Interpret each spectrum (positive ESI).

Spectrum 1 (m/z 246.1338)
{"ions": [[86.060,22,"C4H8NO+ loss of C7H12O4"],[100.039,20,"C4H6NO2+ loss of C7H14O3"],[100.076,51,"C5H10NO+ loss of C6H10O4"],[114.091,100,"C6H12NO+ loss of C5H8O4"],[115.039,30,"C5H7O3+ loss of C6H13NO2"],[196.097,54,"C10H14NO3+ loss of CH6O2"],[210.149,21],[214.108,35,"C10H16NO4+ loss of CH4O"],[228.124,23,"C11H18NO4+ loss of H2O"],[228.159,23]]}
Annotation: C11H20NO5+; most likely C11H19NO5 as [M+H]+. No structure assigned. It comes off at 3.9 min.

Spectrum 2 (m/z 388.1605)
{"ions": [[114.092,31],[261.113,31,"C15H17O4+ loss of C2H9NO5"],[275.092,27,"C15H15O5+ loss of C2H11NO4"],[289.107,43,"C16H17O5+ loss of CH9NO4"],[307.118,55,"C16H19O6+ loss of CH7NO3"],[325.130,32,"C16H21O7+ loss of CH5NO2"],[335.113,65,"C17H19O7+ loss of 2 H2O + NH3"],[335.150,29],[353.124,100,"C17H21O8+ loss of H2O + NH3"],[371.134,28,"C17H23O9+ loss of NH3"]]}
Annotation: The ion is C17H26NO9+. Likely class: Prenol lipids. It comes off at 3.9 min.

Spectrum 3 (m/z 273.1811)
{"ions": [[83.086,32,"C6H11+ loss of C7H14N2O4"],[100.076,7,"C5H10NO+ loss of C8H15NO3"],[114.091,16,"C6H12NO+ loss of C7H13NO3"],[128.107,100,"C7H14NO+ loss of C6H11NO3"],[142.087,8,"C7H12NO2+ loss of C6H13NO2"],[145.134,9,"C7H17N2O+ loss of C6H8O3"],[213.160,11,"C11H21N2O2+ loss of C2H4O2"],[227.176,12,"C12H23N2O2+ loss of CH2O2"],[255.171,72,"C13H23N2O3+ loss of H2O"],[273.183,13,"C13H25N2O4+ (precursor)"]]}
Annotation: C13H25N2O4+; most likely C13H24N2O4 as [M+H]+. No structure assigned. It comes off at 3.9 min.

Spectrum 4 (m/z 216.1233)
{"ions": [[95.049,12,"C6H7O+ loss of C4H11NO3"],[99.044,7,"C5H7O2+ loss of C5H11NO2"],[111.081,4],[135.081,9,"C9H11O+ loss of CH7NO3"],[139.075,8,"C8H11O2+ loss of C2H7NO2"],[153.091,5,"C9H13O2+ loss of CH5NO2"],[163.076,14,"C10H11O2+ loss of 2 H2O + NH3"],[181.086,100,"C10H13O3+ loss of H2O + NH3"],[199.097,25,"C10H15O4+ loss of NH3"]]}
Annotation: The ion is C10H18NO4+. It comes off at 3.9 min.

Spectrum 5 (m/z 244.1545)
{"ions": [[95.049,86,"C6H7O+ loss of C6H15NO3"],[98.097,41],[114.092,100],[191.107,66,"C12H15O2+ loss of 2 H2O + NH3"],[198.112,81,"C10H16NO3+ loss of C2H6O"],[209.117,95,"C12H17O3+ loss of H2O + NH3"],[226.107,63],[226.143,85],[227.092,39],[227.128,43,"C12H19O4+ loss of NH3"]]}
Annotation: The ion is C12H22NO4+. It comes off at 3.9 min.

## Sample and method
Source given for the study: environmental samples
Instrument: Q Exactive
Setting: coral reef
Material: reef water dissolved organic matter
Study: Moorea2021 Diel PearlJam Recharge
Keywords: Coral reefs, DOM
Accession: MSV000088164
